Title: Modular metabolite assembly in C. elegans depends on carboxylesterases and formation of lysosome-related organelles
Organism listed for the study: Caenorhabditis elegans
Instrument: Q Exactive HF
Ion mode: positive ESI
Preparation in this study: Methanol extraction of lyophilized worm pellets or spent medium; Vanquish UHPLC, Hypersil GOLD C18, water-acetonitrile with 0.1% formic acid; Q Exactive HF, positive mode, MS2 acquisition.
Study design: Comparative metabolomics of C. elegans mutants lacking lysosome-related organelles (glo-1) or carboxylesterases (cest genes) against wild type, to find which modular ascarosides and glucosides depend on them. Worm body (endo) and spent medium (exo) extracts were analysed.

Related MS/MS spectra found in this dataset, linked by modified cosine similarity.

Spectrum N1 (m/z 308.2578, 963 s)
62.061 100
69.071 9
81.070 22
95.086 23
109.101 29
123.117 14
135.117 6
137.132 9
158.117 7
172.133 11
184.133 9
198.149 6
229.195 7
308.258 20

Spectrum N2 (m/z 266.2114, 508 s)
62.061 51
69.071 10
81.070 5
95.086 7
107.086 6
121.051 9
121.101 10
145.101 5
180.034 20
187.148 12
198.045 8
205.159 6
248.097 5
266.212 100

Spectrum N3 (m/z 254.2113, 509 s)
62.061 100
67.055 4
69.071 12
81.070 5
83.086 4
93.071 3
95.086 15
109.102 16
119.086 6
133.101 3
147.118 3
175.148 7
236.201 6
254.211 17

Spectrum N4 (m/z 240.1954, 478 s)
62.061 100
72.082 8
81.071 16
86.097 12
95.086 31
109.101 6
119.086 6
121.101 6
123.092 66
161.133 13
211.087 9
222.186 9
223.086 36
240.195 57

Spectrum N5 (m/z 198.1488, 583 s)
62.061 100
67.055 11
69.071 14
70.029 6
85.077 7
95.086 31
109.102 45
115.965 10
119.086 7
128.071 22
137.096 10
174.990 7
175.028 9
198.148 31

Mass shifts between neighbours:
N1 vs N3: delta m/z 54.046, +C4H6
N2 vs N3: delta m/z 12.000, +C
N3 vs N4: delta m/z 14.016, +CH2
N3 vs N5: delta m/z 56.062, +C4H8

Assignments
N3: Fragments are those of a N-acylethanolamine. Mass fits NAE 13:2, C15H27NO2, as [M+H]+.
N1: Lipid: NAE 17:3 (C19H33NO2, [M+H]+). Double-bond position and branching are not determined.
N2: N-acylethanolamine; NAE 14:3; C16H27NO2; [M+H]+.
N4: Level 3: NAE 12:2 | C14H25NO2 | [M+H]+. The chain is known only by its carbons and double bonds.
N5: The ion is C11H20NO2+.
